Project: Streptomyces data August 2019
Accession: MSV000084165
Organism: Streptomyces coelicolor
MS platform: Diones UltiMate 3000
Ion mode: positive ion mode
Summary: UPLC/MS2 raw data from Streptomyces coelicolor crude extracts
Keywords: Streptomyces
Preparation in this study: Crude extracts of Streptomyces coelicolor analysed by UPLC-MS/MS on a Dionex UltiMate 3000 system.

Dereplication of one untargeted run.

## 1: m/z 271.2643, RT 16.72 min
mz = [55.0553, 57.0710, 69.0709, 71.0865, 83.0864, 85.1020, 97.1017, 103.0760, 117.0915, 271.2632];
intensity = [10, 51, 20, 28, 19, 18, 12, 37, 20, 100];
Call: Fragment formulas: 103.0760 C5H11O2+, 71.0865 C5H11+, 69.0709 C5H9+, 57.0710 C4H9+. C17H35O2+; most likely C17H34O2 as [M+H]+. No structure assigned.
Ranked candidates for C17H34O2 [M+H]+: Methyl hexadecanoate, CCCCCCCCCCCCCCCC(=O)OC (38%); not listed (62%)

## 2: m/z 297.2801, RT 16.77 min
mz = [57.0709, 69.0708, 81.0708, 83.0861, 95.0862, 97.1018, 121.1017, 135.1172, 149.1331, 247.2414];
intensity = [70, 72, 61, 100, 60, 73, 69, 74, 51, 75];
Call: Peaks explained: 135.1172 C10H15+, 121.1017 C9H13+, 97.1018 C7H13+, 83.0861 C6H11+, 69.0708 C5H9+, 57.0709 C4H9+. The ion is C19H37O2+. Likely class: Fatty Acyls.

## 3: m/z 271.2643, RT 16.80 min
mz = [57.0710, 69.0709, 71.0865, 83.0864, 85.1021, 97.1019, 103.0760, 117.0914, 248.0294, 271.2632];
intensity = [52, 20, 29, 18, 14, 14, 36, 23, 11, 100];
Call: Fragments: 117.0914 C6H13O2+, 103.0760 C5H11O2+, 71.0865 C5H11+, 57.0710 C4H9+. C17H35O2+; most likely C17H34O2 as [M+H]+. No structure assigned.
Ranked candidates for C17H34O2 [M+H]+: Methyl hexadecanoate, CCCCCCCCCCCCCCCC(=O)OC (38%); not listed (62%)

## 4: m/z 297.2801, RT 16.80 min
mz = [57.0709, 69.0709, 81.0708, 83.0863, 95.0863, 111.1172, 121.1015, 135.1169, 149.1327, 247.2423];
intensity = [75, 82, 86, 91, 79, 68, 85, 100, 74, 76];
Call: Main product ions: 135.1169 C10H15+, 83.0863 C6H11+, 81.0708 C6H9+. The ion is C19H37O2+. Likely class: Fatty Acyls.

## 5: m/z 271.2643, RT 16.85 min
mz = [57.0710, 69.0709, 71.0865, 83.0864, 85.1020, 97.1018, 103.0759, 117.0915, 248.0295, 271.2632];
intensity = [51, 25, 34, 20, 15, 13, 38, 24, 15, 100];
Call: Assigned ions: 103.0759 C5H11O2+, 71.0865 C5H11+, 69.0709 C5H9+, 57.0710 C4H9+. C17H35O2+; most likely C17H34O2 as [M+H]+. No structure assigned. Likely class: Fatty Acyls.
Ranked candidates for C17H34O2 [M+H]+: Methyl hexadecanoate, CCCCCCCCCCCCCCCC(=O)OC (38%); not listed (62%)

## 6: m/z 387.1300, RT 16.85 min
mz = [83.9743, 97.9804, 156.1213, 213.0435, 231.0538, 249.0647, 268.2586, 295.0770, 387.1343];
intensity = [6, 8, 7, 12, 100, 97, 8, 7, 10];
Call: No annotation.

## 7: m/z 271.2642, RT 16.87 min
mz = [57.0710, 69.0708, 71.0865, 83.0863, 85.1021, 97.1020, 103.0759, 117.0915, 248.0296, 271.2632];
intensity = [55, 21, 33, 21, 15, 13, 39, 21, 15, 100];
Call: Fragments: 103.0759 C5H11O2+, 71.0865 C5H11+, 57.0710 C4H9+. C17H35O2+; most likely C17H34O2 as [M+H]+. No structure assigned. Likely class: Fatty Acyls.
Ranked candidates for C17H34O2 [M+H]+: Methyl hexadecanoate, CCCCCCCCCCCCCCCC(=O)OC (38%); not listed (62%)

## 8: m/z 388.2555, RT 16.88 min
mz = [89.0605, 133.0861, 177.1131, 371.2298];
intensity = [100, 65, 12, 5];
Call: Octaethylene glycol, OCCOCCOCCOCCOCCOCCOCCOCCO; C16H34O9, [M+NH4]+. No standard was run.
Ranked candidates for C16H34O9 [M+NH4]+: Octaethylene glycol, OCCOCCOCCOCCOCCOCCOCCOCCO (91%); not listed (9%)

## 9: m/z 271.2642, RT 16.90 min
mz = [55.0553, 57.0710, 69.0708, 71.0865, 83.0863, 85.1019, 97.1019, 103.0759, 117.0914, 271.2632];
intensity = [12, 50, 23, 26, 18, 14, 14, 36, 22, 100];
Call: Fragments: 103.0759 C5H11O2+, 71.0865 C5H11+, 69.0708 C5H9+, 57.0710 C4H9+. C17H35O2+; most likely C17H34O2 as [M+H]+. No structure assigned.
Ranked candidates for C17H34O2 [M+H]+: Methyl hexadecanoate, CCCCCCCCCCCCCCCC(=O)OC (38%); not listed (62%)

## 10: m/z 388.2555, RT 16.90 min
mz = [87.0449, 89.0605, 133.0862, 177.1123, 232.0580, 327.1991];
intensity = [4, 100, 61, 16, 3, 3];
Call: Main product ions: 133.0862 C6H13O3+, 89.0605 C4H9O2+. Octaethylene glycol, OCCOCCOCCOCCOCCOCCOCCOCCO; C16H34O9, [M+NH4]+. No standard was run.
Ranked candidates for C16H34O9 [M+NH4]+: Octaethylene glycol, OCCOCCOCCOCCOCCOCCOCCOCCO (91%); not listed (9%)

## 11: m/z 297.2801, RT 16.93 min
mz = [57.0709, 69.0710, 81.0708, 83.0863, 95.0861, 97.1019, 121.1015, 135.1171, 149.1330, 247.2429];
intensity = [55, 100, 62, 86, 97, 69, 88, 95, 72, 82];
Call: Peaks explained: 135.1171 C10H15+, 95.0861 C7H11+, 69.0710 C5H9+. The ion is C19H37O2+.

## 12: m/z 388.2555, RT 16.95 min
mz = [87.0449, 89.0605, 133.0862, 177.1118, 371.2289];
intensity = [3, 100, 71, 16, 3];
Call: Peaks explained: 133.0862 C6H13O3+, 89.0605 C4H9O2+. Octaethylene glycol, OCCOCCOCCOCCOCCOCCOCCOCCO; C16H34O9, [M+NH4]+. No standard was run.
Ranked candidates for C16H34O9 [M+NH4]+: Octaethylene glycol, OCCOCCOCCOCCOCCOCCOCCOCCO (91%); not listed (9%)

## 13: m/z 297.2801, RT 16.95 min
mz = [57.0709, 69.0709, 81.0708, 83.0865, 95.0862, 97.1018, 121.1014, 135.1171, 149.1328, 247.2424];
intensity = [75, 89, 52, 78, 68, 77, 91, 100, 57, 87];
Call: Fragments: 135.1171 C10H15+, 121.1014 C9H13+, 97.1018 C7H13+, 83.0865 C6H11+, 69.0709 C5H9+, 57.0709 C4H9+. The ion is C19H37O2+.

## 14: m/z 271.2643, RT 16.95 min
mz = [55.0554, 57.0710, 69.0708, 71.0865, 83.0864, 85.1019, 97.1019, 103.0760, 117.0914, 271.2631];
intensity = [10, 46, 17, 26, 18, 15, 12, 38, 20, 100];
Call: Peaks explained: 117.0914 C6H13O2+, 103.0760 C5H11O2+, 71.0865 C5H11+, 57.0710 C4H9+. C17H35O2+; most likely C17H34O2 as [M+H]+. No structure assigned.
Ranked candidates for C17H34O2 [M+H]+: Methyl hexadecanoate, CCCCCCCCCCCCCCCC(=O)OC (38%); not listed (62%)

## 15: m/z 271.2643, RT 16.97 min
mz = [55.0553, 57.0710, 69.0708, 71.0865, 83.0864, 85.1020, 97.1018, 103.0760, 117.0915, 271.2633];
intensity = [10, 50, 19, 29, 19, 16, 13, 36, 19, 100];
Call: Fragment formulas: 103.0760 C5H11O2+, 57.0710 C4H9+. C17H35O2+; most likely C17H34O2 as [M+H]+. No structure assigned. Likely class: Fatty Acyls.
Ranked candidates for C17H34O2 [M+H]+: Methyl hexadecanoate, CCCCCCCCCCCCCCCC(=O)OC (38%); not listed (62%)

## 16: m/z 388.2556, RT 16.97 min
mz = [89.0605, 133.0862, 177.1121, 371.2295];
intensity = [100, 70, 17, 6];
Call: Peaks explained: 371.2295 C16H35O9+, 133.0862 C6H13O3+, 89.0605 C4H9O2+. Octaethylene glycol, OCCOCCOCCOCCOCCOCCOCCOCCO; C16H34O9, [M+NH4]+. No standard was run.
Ranked candidates for C16H34O9 [M+NH4]+: Octaethylene glycol, OCCOCCOCCOCCOCCOCCOCCOCCO (91%); not listed (9%)

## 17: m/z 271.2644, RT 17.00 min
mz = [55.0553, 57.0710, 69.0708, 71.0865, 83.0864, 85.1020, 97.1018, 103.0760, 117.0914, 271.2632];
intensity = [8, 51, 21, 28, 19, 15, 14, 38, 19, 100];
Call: Assigned ions: 103.0760 C5H11O2+, 71.0865 C5H11+, 57.0710 C4H9+. C17H35O2+; most likely C17H34O2 as [M+H]+. No structure assigned.
Ranked candidates for C17H34O2 [M+H]+: Methyl hexadecanoate, CCCCCCCCCCCCCCCC(=O)OC (38%); not listed (62%)

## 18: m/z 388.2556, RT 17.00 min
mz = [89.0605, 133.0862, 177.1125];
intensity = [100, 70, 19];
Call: Peaks explained: 177.1125 C8H17O4+, 133.0862 C6H13O3+, 89.0605 C4H9O2+. Octaethylene glycol, OCCOCCOCCOCCOCCOCCOCCOCCO; C16H34O9, [M+NH4]+. No standard was run. Likely class: Organooxygen compounds.
Ranked candidates for C16H34O9 [M+NH4]+: Octaethylene glycol, OCCOCCOCCOCCOCCOCCOCCOCCO (91%); not listed (9%)

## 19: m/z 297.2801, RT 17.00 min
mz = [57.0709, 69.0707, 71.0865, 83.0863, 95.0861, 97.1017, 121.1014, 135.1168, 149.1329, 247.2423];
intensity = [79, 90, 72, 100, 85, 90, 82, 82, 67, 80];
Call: Assigned ions: 135.1168 C10H15+, 121.1014 C9H13+, 97.1017 C7H13+, 95.0861 C7H11+, 83.0863 C6H11+, 69.0707 C5H9+. The ion is C19H37O2+.

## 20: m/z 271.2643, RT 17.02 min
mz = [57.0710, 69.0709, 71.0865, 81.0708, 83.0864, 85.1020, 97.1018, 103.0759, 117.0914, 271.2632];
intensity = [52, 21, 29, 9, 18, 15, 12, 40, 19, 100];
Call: Main product ions: 103.0759 C5H11O2+, 71.0865 C5H11+, 69.0709 C5H9+, 57.0710 C4H9+. C17H35O2+; most likely C17H34O2 as [M+H]+. No structure assigned.
Ranked candidates for C17H34O2 [M+H]+: Methyl hexadecanoate, CCCCCCCCCCCCCCCC(=O)OC (38%); not listed (62%)

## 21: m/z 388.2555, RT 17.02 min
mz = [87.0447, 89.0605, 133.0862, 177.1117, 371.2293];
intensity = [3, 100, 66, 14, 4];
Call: Fragment formulas: 133.0862 C6H13O3+, 89.0605 C4H9O2+. Octaethylene glycol, OCCOCCOCCOCCOCCOCCOCCOCCO; C16H34O9, [M+NH4]+. No standard was run.
Ranked candidates for C16H34O9 [M+NH4]+: Octaethylene glycol, OCCOCCOCCOCCOCCOCCOCCOCCO (91%); not listed (9%)

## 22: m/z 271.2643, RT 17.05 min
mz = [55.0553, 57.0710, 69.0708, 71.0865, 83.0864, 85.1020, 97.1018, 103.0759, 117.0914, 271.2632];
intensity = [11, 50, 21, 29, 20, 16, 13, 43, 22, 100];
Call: Peaks explained: 117.0914 C6H13O2+, 103.0759 C5H11O2+, 83.0864 C6H11+, 71.0865 C5H11+, 69.0708 C5H9+, 57.0710 C4H9+. C17H35O2+; most likely C17H34O2 as [M+H]+. No structure assigned.
Ranked candidates for C17H34O2 [M+H]+: Methyl hexadecanoate, CCCCCCCCCCCCCCCC(=O)OC (38%); not listed (62%)

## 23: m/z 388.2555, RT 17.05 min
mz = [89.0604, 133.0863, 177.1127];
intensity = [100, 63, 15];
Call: Peaks explained: 177.1127 C8H17O4+, 133.0863 C6H13O3+, 89.0604 C4H9O2+. Octaethylene glycol, OCCOCCOCCOCCOCCOCCOCCOCCO; C16H34O9, [M+NH4]+. No standard was run. Likely class: Organooxygen compounds.
Ranked candidates for C16H34O9 [M+NH4]+: Octaethylene glycol, OCCOCCOCCOCCOCCOCCOCCOCCO (91%); not listed (9%)

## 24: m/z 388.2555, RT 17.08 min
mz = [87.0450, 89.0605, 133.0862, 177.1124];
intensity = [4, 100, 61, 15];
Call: Octaethylene glycol, OCCOCCOCCOCCOCCOCCOCCOCCO; C16H34O9, [M+NH4]+. No standard was run. Likely class: Organooxygen compounds.
Ranked candidates for C16H34O9 [M+NH4]+: Octaethylene glycol, OCCOCCOCCOCCOCCOCCOCCOCCO (91%); not listed (9%)

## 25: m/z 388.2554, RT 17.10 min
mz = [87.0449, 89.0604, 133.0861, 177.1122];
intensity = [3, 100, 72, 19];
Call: Main product ions: 133.0861 C6H13O3+, 89.0604 C4H9O2+. Octaethylene glycol, OCCOCCOCCOCCOCCOCCOCCOCCO; C16H34O9, [M+NH4]+. No standard was run.
Ranked candidates for C16H34O9 [M+NH4]+: Octaethylene glycol, OCCOCCOCCOCCOCCOCCOCCOCCO (91%); not listed (9%)

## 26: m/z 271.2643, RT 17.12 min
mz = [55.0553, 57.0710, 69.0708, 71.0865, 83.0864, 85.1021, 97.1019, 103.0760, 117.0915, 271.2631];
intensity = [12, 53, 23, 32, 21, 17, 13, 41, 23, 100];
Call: Peaks explained: 117.0915 C6H13O2+, 103.0760 C5H11O2+, 83.0864 C6H11+, 71.0865 C5H11+, 69.0708 C5H9+, 57.0710 C4H9+. C17H35O2+; most likely C17H34O2 as [M+H]+. No structure assigned.
Ranked candidates for C17H34O2 [M+H]+: Methyl hexadecanoate, CCCCCCCCCCCCCCCC(=O)OC (38%); not listed (62%)

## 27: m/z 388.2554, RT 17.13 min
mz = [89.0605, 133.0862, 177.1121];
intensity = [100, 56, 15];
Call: Peaks explained: 133.0862 C6H13O3+, 89.0605 C4H9O2+. Octaethylene glycol, OCCOCCOCCOCCOCCOCCOCCOCCO; C16H34O9, [M+NH4]+. No standard was run. Likely class: Organooxygen compounds.
Ranked candidates for C16H34O9 [M+NH4]+: Octaethylene glycol, OCCOCCOCCOCCOCCOCCOCCOCCO (91%); not listed (9%)

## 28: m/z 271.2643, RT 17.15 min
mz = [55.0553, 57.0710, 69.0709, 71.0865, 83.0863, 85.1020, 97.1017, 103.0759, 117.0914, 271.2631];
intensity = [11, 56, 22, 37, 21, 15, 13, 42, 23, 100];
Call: Fragments: 103.0759 C5H11O2+, 71.0865 C5H11+, 57.0710 C4H9+. C17H35O2+; most likely C17H34O2 as [M+H]+. No structure assigned.
Ranked candidates for C17H34O2 [M+H]+: Methyl hexadecanoate, CCCCCCCCCCCCCCCC(=O)OC (38%); not listed (62%)

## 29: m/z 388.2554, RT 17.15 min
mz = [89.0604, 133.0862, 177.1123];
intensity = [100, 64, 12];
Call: Assigned ions: 133.0862 C6H13O3+, 89.0604 C4H9O2+. Octaethylene glycol, OCCOCCOCCOCCOCCOCCOCCOCCO; C16H34O9, [M+NH4]+. No standard was run.
Ranked candidates for C16H34O9 [M+NH4]+: Octaethylene glycol, OCCOCCOCCOCCOCCOCCOCCOCCO (91%); not listed (9%)

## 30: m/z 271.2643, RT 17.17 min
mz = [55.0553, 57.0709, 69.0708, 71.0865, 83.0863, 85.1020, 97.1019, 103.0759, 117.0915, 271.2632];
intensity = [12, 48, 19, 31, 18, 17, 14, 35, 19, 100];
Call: Fragments: 117.0915 C6H13O2+, 103.0759 C5H11O2+, 83.0863 C6H11+, 71.0865 C5H11+, 69.0708 C5H9+, 57.0709 C4H9+. C17H35O2+; most likely C17H34O2 as [M+H]+. No structure assigned.
Ranked candidates for C17H34O2 [M+H]+: Methyl hexadecanoate, CCCCCCCCCCCCCCCC(=O)OC (38%); not listed (62%)
